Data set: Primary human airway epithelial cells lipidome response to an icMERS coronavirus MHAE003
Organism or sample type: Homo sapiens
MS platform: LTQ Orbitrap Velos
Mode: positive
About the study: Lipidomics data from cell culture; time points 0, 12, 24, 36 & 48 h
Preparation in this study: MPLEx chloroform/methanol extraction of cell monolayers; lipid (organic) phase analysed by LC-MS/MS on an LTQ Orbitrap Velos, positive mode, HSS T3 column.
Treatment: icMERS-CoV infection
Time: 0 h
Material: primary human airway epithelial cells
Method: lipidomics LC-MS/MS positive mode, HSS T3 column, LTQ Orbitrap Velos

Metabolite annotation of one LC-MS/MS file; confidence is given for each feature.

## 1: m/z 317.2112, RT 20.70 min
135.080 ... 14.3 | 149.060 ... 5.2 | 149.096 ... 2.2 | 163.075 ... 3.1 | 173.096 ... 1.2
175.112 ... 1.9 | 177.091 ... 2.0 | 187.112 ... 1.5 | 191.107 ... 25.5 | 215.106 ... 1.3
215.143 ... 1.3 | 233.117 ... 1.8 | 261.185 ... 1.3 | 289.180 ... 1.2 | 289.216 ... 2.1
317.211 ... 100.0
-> The ion is C20H29O3+. Confidence 0.99.
Assigned peaks: m/z 317.211 C20H29O3+ (precursor) | m/z 289.216 C19H29O2+ (CO lost) | m/z 289.180 C18H25O3+ (C2H4 lost) | m/z 261.185 C17H25O2+ (C3H4O lost) | m/z 233.117 C14H17O3+ (C6H12 lost) | m/z 215.143 C15H19O+ | m/z 215.106 C14H15O2+ | m/z 191.107 C12H15O2+ | m/z 187.112 C13H15O+ | m/z 177.091 C11H13O2+ | m/z 175.112 C12H15O+ | m/z 173.096 C12H13O+ | m/z 163.075 C10H11O2+ | m/z 149.096 C10H13O+ | m/z 149.060 C9H9O2+ | m/z 135.080 C9H11O+

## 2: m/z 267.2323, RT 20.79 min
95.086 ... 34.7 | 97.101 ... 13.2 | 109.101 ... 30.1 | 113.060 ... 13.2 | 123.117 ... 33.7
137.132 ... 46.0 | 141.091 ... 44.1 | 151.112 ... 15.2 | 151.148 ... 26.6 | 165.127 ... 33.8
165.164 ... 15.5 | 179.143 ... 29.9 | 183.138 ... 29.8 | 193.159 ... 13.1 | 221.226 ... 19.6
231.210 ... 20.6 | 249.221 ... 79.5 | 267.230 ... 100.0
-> Ion C17H31O2+, likely [M+H]+ of C17H30O2; structure open. Confidence 0.75.
Chance of each structure for C17H30O2 [M+H]+: 4-dodecyl-2-methyl-2H-furan-5-one, CCCCCCCCCCCCC1=CC(C)OC1=O, p=0.22 | Capensifuranone, CCCC(C)CC(C)CC(C)C1OC(=O)C(C)=C1C, p=0.07 | 2-heptyl-4-hexyl-2H-furan-5-one, CCCCCCCC1C=C(CCCCCC)C(=O)O1, p=0.06 | something else, p=0.65
Assigned peaks: m/z 267.230 C17H31O2+ (precursor) | m/z 249.221 C17H29O+ (H2O lost) | m/z 231.210 C17H27+ (2 H2O lost) | m/z 221.226 C16H29+ (CH2O2 lost) | m/z 193.159 C13H21O+ (C4H10O lost) | m/z 183.138 C11H19O2+ (C6H12 lost) | m/z 179.143 C12H19O+ (C5H12O lost) | m/z 165.164 C12H21+ | m/z 165.127 C11H17O+ | m/z 151.148 C11H19+ | m/z 151.112 C10H15O+ | m/z 141.091 C8H13O2+ | m/z 137.132 C10H17+ | m/z 123.117 C9H15+ | m/z 113.060 C6H9O2+ | m/z 109.101 C8H13+ | m/z 97.101 C7H13+ | m/z 95.086 C7H11+

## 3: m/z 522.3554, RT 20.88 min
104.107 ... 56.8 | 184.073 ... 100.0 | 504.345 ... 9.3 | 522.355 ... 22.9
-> Lipid: LPC 18:1 (C26H52NO7P, [M+H]+).
Assigned peaks: m/z 522.355 C26H53NO7P+ (precursor) | m/z 504.345 C26H51NO6P+ (H2O lost) | m/z 184.073 C5H15NO4P+ | m/z 104.107 C5H14NO+

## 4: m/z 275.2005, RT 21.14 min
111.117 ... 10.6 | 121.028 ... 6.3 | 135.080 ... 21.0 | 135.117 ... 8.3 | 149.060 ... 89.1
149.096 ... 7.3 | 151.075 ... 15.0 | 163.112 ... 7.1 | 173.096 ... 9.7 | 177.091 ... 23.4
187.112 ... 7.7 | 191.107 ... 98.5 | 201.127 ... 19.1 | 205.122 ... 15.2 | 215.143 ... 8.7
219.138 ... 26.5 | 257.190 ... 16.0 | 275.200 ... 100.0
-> The ion is C18H27O2+. Confidence 0.99.
Assigned peaks: m/z 275.200 C18H27O2+ (precursor) | m/z 257.190 C18H25O+ (H2O lost) | m/z 219.138 C14H19O2+ (C4H8 lost) | m/z 215.143 C15H19O+ (C3H8O lost) | m/z 205.122 C13H17O2+ (C5H10 lost) | m/z 201.127 C14H17O+ (C4H10O lost) | m/z 191.107 C12H15O2+ (C6H12 lost) | m/z 187.112 C13H15O+ (C5H12O lost) | m/z 177.091 C11H13O2+ (C7H14 lost) | m/z 173.096 C12H13O+ | m/z 163.112 C11H15O+ | m/z 151.075 C9H11O2+ | m/z 149.096 C10H13O+ | m/z 149.060 C9H9O2+ | m/z 135.117 C10H15+ | m/z 135.080 C9H11O+ | m/z 121.028 C7H5O2+ | m/z 111.117 C8H15+

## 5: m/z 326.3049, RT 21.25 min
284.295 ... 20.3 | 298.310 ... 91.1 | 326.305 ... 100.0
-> The ion is C20H40NO2+. Confidence 1.00.
Assigned peaks: m/z 326.305 C20H40NO2+ (precursor) | m/z 298.310 C19H40NO+ (CO lost) | m/z 284.295 C18H38NO+ (C2H2O lost)

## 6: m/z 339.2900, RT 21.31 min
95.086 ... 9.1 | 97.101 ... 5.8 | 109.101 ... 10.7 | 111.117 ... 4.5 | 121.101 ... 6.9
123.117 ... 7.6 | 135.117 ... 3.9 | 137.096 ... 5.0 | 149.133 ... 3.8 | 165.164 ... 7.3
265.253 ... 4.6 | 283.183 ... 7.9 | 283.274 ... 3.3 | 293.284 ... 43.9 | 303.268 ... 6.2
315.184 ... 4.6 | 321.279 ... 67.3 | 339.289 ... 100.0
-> The ion is C21H39O3+. Confidence 1.00.
Assigned peaks: m/z 339.289 C21H39O3+ (precursor) | m/z 321.279 C21H37O2+ (H2O lost) | m/z 303.268 C21H35O+ (2 H2O lost) | m/z 293.284 C20H37O+ (CH2O2 lost) | m/z 265.253 C18H33O+ (C3H6O2 lost) | m/z 165.164 C12H21+ | m/z 149.133 C11H17+ | m/z 137.096 C9H13O+ | m/z 135.117 C10H15+ | m/z 123.117 C9H15+ | m/z 121.101 C9H13+ | m/z 111.117 C8H15+ | m/z 109.101 C8H13+ | m/z 97.101 C7H13+ | m/z 95.086 C7H11+

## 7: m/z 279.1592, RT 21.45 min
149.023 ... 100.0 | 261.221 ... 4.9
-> Formula C16H22O4, ion [M+H]+. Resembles Dibutyl phthalate (CCCCOC(=O)c1ccccc1C(=O)OCCCC) but not peak for peak; possibly an isomer.
Assigned peaks: m/z 149.023 C8H5O3+

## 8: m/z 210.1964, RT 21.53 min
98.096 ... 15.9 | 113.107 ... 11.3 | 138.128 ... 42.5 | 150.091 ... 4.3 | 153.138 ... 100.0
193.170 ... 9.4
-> Ion C12H24N3+, likely [M+H]+ of C12H23N3; structure open. Confidence 0.85.
Assigned peaks: m/z 193.170 C12H21N2+ (NH3 lost) | m/z 153.138 C9H17N2+ (C3H7N lost) | m/z 138.128 C9H16N+ (C3H8N2 lost) | m/z 113.107 C6H13N2+ (C6H11N lost) | m/z 98.096 C6H12N+

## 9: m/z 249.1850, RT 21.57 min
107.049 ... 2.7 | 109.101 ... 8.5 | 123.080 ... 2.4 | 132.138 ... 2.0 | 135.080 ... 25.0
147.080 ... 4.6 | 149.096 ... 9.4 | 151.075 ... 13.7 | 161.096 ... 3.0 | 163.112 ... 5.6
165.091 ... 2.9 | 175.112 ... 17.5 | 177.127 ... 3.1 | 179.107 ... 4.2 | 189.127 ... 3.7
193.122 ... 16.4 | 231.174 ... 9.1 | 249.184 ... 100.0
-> Ion C16H25O2+, likely [M+H]+ of C16H24O2; structure open. Confidence 0.97.
Assigned peaks: m/z 249.184 C16H25O2+ (precursor) | m/z 231.174 C16H23O+ (H2O lost) | m/z 193.122 C12H17O2+ (C4H8 lost) | m/z 189.127 C13H17O+ (C3H8O lost) | m/z 179.107 C11H15O2+ (C5H10 lost) | m/z 177.127 C12H17O+ (C4H8O lost) | m/z 175.112 C12H15O+ (C4H10O lost) | m/z 165.091 C10H13O2+ (C6H12 lost) | m/z 163.112 C11H15O+ (C5H10O lost) | m/z 161.096 C11H13O+ (C5H12O lost) | m/z 151.075 C9H11O2+ (C7H14 lost) | m/z 149.096 C10H13O+ | m/z 147.080 C10H11O+ | m/z 135.080 C9H11O+ | m/z 123.080 C8H11O+ | m/z 109.101 C8H13+ | m/z 107.049 C7H7O+

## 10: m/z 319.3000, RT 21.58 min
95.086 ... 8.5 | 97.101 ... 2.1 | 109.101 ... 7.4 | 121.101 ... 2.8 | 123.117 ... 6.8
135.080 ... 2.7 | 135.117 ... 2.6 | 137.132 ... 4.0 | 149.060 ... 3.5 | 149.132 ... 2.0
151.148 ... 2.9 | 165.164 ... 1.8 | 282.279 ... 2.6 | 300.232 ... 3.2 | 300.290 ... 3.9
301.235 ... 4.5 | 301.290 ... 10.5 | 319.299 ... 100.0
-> The ion is C22H39O+. Confidence 1.00.
Assigned peaks: m/z 319.299 C22H39O+ (precursor) | m/z 301.290 C22H37+ (H2O lost) | m/z 165.164 C12H21+ | m/z 151.148 C11H19+ | m/z 149.132 C11H17+ | m/z 137.132 C10H17+ | m/z 135.117 C10H15+ | m/z 135.080 C9H11O+ | m/z 123.117 C9H15+ | m/z 121.101 C9H13+ | m/z 109.101 C8H13+ | m/z 97.101 C7H13+ | m/z 95.086 C7H11+

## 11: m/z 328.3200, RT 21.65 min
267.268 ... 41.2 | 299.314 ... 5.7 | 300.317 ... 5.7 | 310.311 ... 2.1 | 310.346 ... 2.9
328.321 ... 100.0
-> The ion is C20H42NO2+. Confidence 1.00.
Assigned peaks: m/z 328.321 C20H42NO2+ (precursor) | m/z 310.311 C20H40NO+ (H2O lost) | m/z 267.268 C18H35O+ (C2H7NO lost)

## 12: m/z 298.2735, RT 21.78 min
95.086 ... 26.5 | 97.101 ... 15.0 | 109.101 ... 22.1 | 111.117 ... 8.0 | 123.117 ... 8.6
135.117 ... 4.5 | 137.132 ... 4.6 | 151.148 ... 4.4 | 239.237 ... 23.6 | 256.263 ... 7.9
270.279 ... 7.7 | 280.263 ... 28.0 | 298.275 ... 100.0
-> Ion C18H36NO2+, likely [M+H]+ of C18H35NO2; structure open. Confidence 0.79.
Chance of each structure for C18H35NO2 [M+H]+: N-(2-oxoethyl)hexadecanamide, CCCCCCCCCCCCCCCC(=O)NCC=O, p=0.29 | something else, p=0.71
Assigned peaks: m/z 298.275 C18H36NO2+ (precursor) | m/z 280.263 C18H34NO+ (H2O lost) | m/z 270.279 C17H36NO+ (CO lost) | m/z 256.263 C16H34NO+ (C2H2O lost) | m/z 239.237 C16H31O+ (C2H5NO lost) | m/z 151.148 C11H19+ | m/z 137.132 C10H17+ | m/z 135.117 C10H15+ | m/z 123.117 C9H15+ | m/z 111.117 C8H15+ | m/z 109.101 C8H13+ | m/z 97.101 C7H13+ | m/z 95.086 C7H11+

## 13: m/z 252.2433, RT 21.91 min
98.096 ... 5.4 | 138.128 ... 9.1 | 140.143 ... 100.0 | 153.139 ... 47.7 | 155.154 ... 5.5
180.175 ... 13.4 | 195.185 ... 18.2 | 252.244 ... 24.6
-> Ion C15H30N3+, likely [M+H]+ of C15H29N3; structure open. Confidence 0.98.
Assigned peaks: m/z 252.244 C15H30N3+ (precursor) | m/z 195.185 C12H23N2+ (C3H7N lost) | m/z 180.175 C12H22N+ (C3H8N2 lost) | m/z 155.154 C9H19N2+ (C6H11N lost) | m/z 153.139 C9H17N2+ (C6H13N lost) | m/z 140.143 C9H18N+ | m/z 138.128 C9H16N+ | m/z 98.096 C6H12N+

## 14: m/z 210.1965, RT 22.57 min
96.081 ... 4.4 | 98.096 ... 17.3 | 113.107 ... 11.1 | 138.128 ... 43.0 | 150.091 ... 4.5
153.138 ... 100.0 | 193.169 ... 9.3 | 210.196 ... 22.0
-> Ion C12H24N3+, likely [M+H]+ of C12H23N3; structure open. Confidence 0.85.
Assigned peaks: m/z 210.196 C12H24N3+ (precursor) | m/z 193.169 C12H21N2+ (NH3 lost) | m/z 153.138 C9H17N2+ (C3H7N lost) | m/z 138.128 C9H16N+ (C3H8N2 lost) | m/z 113.107 C6H13N2+ (C6H11N lost) | m/z 98.096 C6H12N+ | m/z 96.081 C6H10N+

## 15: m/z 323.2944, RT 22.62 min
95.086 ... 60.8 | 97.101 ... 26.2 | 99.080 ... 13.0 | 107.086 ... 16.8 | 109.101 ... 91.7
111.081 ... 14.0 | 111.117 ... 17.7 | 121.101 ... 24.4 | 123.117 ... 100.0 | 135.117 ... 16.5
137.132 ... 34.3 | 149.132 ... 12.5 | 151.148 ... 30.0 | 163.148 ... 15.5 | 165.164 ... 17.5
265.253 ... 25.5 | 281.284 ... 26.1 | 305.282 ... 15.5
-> The ion is C21H39O2+. Confidence 1.00.
Assigned peaks: m/z 305.282 C21H37O+ (H2O lost) | m/z 281.284 C19H37O+ (C2H2O lost) | m/z 265.253 C18H33O+ (C3H6O lost) | m/z 165.164 C12H21+ | m/z 163.148 C12H19+ | m/z 151.148 C11H19+ | m/z 149.132 C11H17+ | m/z 137.132 C10H17+ | m/z 135.117 C10H15+ | m/z 123.117 C9H15+ | m/z 121.101 C9H13+ | m/z 111.117 C8H15+ | m/z 111.081 C7H11O+ | m/z 109.101 C8H13+ | m/z 107.086 C8H11+ | m/z 99.080 C6H11O+ | m/z 97.101 C7H13+ | m/z 95.086 C7H11+

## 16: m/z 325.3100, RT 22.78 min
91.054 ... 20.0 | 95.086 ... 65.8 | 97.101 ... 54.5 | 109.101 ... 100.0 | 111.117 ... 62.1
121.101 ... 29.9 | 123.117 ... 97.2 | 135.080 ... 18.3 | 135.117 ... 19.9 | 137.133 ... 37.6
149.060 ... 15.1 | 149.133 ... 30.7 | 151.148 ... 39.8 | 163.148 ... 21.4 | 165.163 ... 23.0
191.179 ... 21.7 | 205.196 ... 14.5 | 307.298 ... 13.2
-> Ion C21H41O2+, likely [M+H]+ of C21H40O2; structure open. Confidence 0.89.
Assigned peaks: m/z 307.298 C21H39O+ (H2O lost) | m/z 165.163 C12H21+ | m/z 163.148 C12H19+ | m/z 151.148 C11H19+ | m/z 149.133 C11H17+ | m/z 137.133 C10H17+ | m/z 135.117 C10H15+ | m/z 123.117 C9H15+ | m/z 121.101 C9H13+ | m/z 111.117 C8H15+ | m/z 109.101 C8H13+ | m/z 97.101 C7H13+ | m/z 95.086 C7H11+ | m/z 91.054 C7H7+

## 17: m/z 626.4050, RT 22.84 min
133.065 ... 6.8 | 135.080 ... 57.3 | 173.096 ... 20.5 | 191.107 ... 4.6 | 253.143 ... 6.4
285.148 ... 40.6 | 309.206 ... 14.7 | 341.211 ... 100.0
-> Ion C37H56NO7+, likely [M+NH4]+ of C37H52O7; structure open. Confidence 0.95.
Assigned peaks: m/z 341.211 C22H29O3+ | m/z 309.206 C18H29O4+ | m/z 285.148 C18H21O3+ | m/z 253.143 C14H21O4+ | m/z 191.107 C12H15O2+ | m/z 173.096 C12H13O+ | m/z 135.080 C9H11O+ | m/z 133.065 C9H9O+

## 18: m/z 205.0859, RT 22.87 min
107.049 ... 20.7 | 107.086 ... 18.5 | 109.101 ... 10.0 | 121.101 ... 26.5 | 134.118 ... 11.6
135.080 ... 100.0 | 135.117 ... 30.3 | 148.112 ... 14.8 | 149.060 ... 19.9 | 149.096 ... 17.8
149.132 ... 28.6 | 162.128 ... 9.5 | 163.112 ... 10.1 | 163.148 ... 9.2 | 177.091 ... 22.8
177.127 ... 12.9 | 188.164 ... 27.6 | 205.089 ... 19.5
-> The ion is C12H13O3+. Confidence 0.94.
Assigned peaks: m/z 177.091 C11H13O2+ (CO lost) | m/z 149.096 C10H13O+ (C2O2 lost) | m/z 149.060 C9H9O2+ (C3H4O lost) | m/z 135.080 C9H11O+ (C3H2O2 lost) | m/z 121.101 C9H13+ (C3O3 lost) | m/z 107.086 C8H11+ (C4H2O3 lost) | m/z 107.049 C7H7O+ (C5H6O2 lost)

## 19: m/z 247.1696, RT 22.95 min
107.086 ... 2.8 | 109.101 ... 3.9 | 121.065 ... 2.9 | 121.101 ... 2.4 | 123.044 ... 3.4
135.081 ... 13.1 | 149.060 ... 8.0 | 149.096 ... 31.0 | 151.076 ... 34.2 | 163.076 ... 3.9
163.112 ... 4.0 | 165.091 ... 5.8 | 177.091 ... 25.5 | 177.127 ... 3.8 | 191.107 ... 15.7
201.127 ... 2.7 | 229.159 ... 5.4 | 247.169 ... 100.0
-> The ion is C16H23O2+. Confidence 1.00.
Assigned peaks: m/z 247.169 C16H23O2+ (precursor) | m/z 229.159 C16H21O+ (H2O lost) | m/z 201.127 C14H17O+ (C2H6O lost) | m/z 191.107 C12H15O2+ (C4H8 lost) | m/z 177.127 C12H17O+ (C4H6O lost) | m/z 177.091 C11H13O2+ (C5H10 lost) | m/z 165.091 C10H13O2+ (C6H10 lost) | m/z 163.112 C11H15O+ (C5H8O lost) | m/z 163.076 C10H11O2+ (C6H12 lost) | m/z 151.076 C9H11O2+ (C7H12 lost) | m/z 149.096 C10H13O+ (C6H10O lost) | m/z 149.060 C9H9O2+ (C7H14 lost) | m/z 135.081 C9H11O+ | m/z 123.044 C7H7O2+ | m/z 121.101 C9H13+ | m/z 121.065 C8H9O+ | m/z 109.101 C8H13+ | m/z 107.086 C8H11+

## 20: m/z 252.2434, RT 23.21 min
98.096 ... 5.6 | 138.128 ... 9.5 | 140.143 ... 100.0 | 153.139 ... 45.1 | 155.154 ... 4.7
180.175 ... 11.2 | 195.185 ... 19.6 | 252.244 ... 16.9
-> Ion C15H30N3+, likely [M+H]+ of C15H29N3; structure open. Confidence 0.98.
Assigned peaks: m/z 252.244 C15H30N3+ (precursor) | m/z 195.185 C12H23N2+ (C3H7N lost) | m/z 180.175 C12H22N+ (C3H8N2 lost) | m/z 155.154 C9H19N2+ (C6H11N lost) | m/z 153.139 C9H17N2+ (C6H13N lost) | m/z 140.143 C9H18N+ | m/z 138.128 C9H16N+ | m/z 98.096 C6H12N+

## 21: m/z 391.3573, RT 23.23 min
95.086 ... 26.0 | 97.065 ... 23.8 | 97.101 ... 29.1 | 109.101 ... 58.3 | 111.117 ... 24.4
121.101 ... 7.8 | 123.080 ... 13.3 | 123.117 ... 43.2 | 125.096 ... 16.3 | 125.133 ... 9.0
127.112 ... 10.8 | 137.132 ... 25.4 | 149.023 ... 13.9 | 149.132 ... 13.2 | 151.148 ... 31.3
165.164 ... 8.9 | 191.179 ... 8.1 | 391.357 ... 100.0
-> Level 4: C26H47O2+.
Assigned peaks: m/z 391.357 C26H47O2+ (precursor) | m/z 191.179 C14H23+ | m/z 165.164 C12H21+ | m/z 151.148 C11H19+ | m/z 149.132 C11H17+ | m/z 137.132 C10H17+ | m/z 127.112 C8H15O+ | m/z 125.133 C9H17+ | m/z 125.096 C8H13O+ | m/z 123.117 C9H15+ | m/z 123.080 C8H11O+ | m/z 121.101 C9H13+ | m/z 111.117 C8H15+ | m/z 109.101 C8H13+ | m/z 97.101 C7H13+ | m/z 97.065 C6H9O+ | m/z 95.086 C7H11+

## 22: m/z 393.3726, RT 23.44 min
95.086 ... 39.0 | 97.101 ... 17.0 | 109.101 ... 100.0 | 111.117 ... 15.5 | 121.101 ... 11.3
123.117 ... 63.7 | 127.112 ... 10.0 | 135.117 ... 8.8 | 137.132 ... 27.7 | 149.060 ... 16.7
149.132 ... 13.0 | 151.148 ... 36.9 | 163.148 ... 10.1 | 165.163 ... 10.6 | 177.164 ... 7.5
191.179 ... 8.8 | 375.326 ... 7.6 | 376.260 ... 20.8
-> Tentative composition C26H49O2+. Confidence 0.56.
Assigned peaks: m/z 191.179 C14H23+ | m/z 177.164 C13H21+ | m/z 165.163 C12H21+ | m/z 163.148 C12H19+ | m/z 151.148 C11H19+ | m/z 149.132 C11H17+ | m/z 137.132 C10H17+ | m/z 135.117 C10H15+ | m/z 127.112 C8H15O+ | m/z 123.117 C9H15+ | m/z 121.101 C9H13+ | m/z 111.117 C8H15+ | m/z 109.101 C8H13+ | m/z 97.101 C7H13+ | m/z 95.086 C7H11+

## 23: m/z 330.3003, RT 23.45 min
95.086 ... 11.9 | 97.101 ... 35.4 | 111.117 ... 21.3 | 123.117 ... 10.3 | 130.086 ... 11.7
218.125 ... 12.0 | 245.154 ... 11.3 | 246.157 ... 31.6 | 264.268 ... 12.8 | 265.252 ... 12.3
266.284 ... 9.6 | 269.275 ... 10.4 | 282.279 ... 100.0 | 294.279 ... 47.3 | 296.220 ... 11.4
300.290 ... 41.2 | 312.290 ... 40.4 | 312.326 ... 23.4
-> Ion C19H40NO3+, likely [M+H]+ of C19H39NO3; structure open. Confidence 0.84.
Assigned peaks: m/z 312.290 C19H38NO2+ (H2O lost) | m/z 300.290 C18H38NO2+ (CH2O lost) | m/z 294.279 C19H36NO+ (2 H2O lost) | m/z 282.279 C18H36NO+ (CH4O2 lost) | m/z 266.284 C18H36N+ (CH2O2 + H2O lost) | m/z 265.252 C18H33O+ (CH7NO2 lost) | m/z 264.268 C18H34N+ (CH6O3 lost) | m/z 130.086 C6H12NO2+ | m/z 123.117 C9H15+ | m/z 111.117 C8H15+ | m/z 97.101 C7H13+ | m/z 95.086 C7H11+

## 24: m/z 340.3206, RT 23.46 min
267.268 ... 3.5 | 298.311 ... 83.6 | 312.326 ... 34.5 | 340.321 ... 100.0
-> The ion is C21H42NO2+. Confidence 1.00.
Chance of each structure for C21H41NO2 [M+H]+: N-acetyl-N-methyloctadecanamide, CCCCCCCCCCCCCCCCCC(=O)N(C)C(C)=O, p=0.10 | something else, p=0.90
Assigned peaks: m/z 340.321 C21H42NO2+ (precursor) | m/z 312.326 C20H42NO+ (CO lost) | m/z 298.311 C19H40NO+ (C2H2O lost) | m/z 267.268 C18H35O+ (C3H7NO lost)

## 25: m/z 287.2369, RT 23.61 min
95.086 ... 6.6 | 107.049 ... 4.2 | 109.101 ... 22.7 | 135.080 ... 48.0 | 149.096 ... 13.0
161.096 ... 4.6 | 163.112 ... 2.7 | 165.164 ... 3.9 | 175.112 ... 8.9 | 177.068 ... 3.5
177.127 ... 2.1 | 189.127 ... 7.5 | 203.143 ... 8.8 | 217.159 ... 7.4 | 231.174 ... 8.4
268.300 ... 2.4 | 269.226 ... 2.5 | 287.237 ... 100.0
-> Ion C20H31O+, likely [M+H]+ of C20H30O; structure open. Confidence 0.85.
Assigned peaks: m/z 287.237 C20H31O+ (precursor) | m/z 269.226 C20H29+ (H2O lost) | m/z 231.174 C16H23O+ (C4H8 lost) | m/z 217.159 C15H21O+ (C5H10 lost) | m/z 203.143 C14H19O+ (C6H12 lost) | m/z 189.127 C13H17O+ (C7H14 lost) | m/z 177.127 C12H17O+ | m/z 175.112 C12H15O+ | m/z 165.164 C12H21+ | m/z 163.112 C11H15O+ | m/z 161.096 C11H13O+ | m/z 149.096 C10H13O+ | m/z 135.080 C9H11O+ | m/z 109.101 C8H13+ | m/z 107.049 C7H7O+ | m/z 95.086 C7H11+

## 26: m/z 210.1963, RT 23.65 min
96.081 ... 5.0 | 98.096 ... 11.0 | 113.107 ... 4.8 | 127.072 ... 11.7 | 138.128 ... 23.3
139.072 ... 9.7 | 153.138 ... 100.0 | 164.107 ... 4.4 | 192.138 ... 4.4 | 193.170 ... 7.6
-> Ion C12H24N3+, likely [M+H]+ of C12H23N3; structure open. Confidence 0.84.
Assigned peaks: m/z 193.170 C12H21N2+ (NH3 lost) | m/z 153.138 C9H17N2+ (C3H7N lost) | m/z 138.128 C9H16N+ (C3H8N2 lost) | m/z 113.107 C6H13N2+ (C6H11N lost) | m/z 98.096 C6H12N+ | m/z 96.081 C6H10N+

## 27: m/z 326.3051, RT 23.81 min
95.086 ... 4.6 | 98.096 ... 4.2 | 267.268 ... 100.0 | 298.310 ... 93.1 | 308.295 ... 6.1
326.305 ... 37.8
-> Ion C20H40NO2+, likely [M+H]+ of C20H39NO2; structure open. Confidence 0.73.
Chance of each structure for C20H39NO2 [M+H]+: N-(2-oxoethyl)octadecanamide, CCCCCCCCCCCCCCCCCC(=O)NCC=O, p=0.13 | something else, p=0.87
Assigned peaks: m/z 326.305 C20H40NO2+ (precursor) | m/z 308.295 C20H38NO+ (H2O lost) | m/z 298.310 C19H40NO+ (CO lost) | m/z 267.268 C18H35O+ (C2H5NO lost) | m/z 98.096 C6H12N+ | m/z 95.086 C7H11+

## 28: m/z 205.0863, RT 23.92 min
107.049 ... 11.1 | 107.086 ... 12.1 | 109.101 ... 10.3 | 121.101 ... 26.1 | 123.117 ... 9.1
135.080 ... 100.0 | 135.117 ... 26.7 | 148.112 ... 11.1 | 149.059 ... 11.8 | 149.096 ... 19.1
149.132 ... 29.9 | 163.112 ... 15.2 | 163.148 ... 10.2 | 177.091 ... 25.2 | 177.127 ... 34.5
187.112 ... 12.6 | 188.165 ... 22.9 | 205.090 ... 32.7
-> The ion is C12H13O3+. Confidence 0.94.
Assigned peaks: m/z 177.091 C11H13O2+ (CO lost) | m/z 149.096 C10H13O+ (C2O2 lost) | m/z 149.059 C9H9O2+ (C3H4O lost) | m/z 135.080 C9H11O+ (C3H2O2 lost) | m/z 121.101 C9H13+ (C3O3 lost) | m/z 107.086 C8H11+ (C4H2O3 lost) | m/z 107.049 C7H7O+ (C5H6O2 lost)

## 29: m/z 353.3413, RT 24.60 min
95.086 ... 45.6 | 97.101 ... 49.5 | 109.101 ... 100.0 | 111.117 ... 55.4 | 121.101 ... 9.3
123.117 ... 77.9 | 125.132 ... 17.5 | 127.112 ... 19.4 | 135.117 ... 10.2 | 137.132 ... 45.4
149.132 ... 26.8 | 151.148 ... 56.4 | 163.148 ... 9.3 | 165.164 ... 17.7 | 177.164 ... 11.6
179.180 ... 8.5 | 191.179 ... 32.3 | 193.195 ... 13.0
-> Ion C23H45O2+, likely [M+H]+ of C23H44O2; structure open. Confidence 0.93.
Assigned peaks: m/z 193.195 C14H25+ | m/z 191.179 C14H23+ | m/z 179.180 C13H23+ | m/z 177.164 C13H21+ | m/z 165.164 C12H21+ | m/z 163.148 C12H19+ | m/z 151.148 C11H19+ | m/z 149.132 C11H17+ | m/z 137.132 C10H17+ | m/z 135.117 C10H15+ | m/z 127.112 C8H15O+ | m/z 125.132 C9H17+ | m/z 123.117 C9H15+ | m/z 121.101 C9H13+ | m/z 111.117 C8H15+ | m/z 109.101 C8H13+ | m/z 97.101 C7H13+ | m/z 95.086 C7H11+
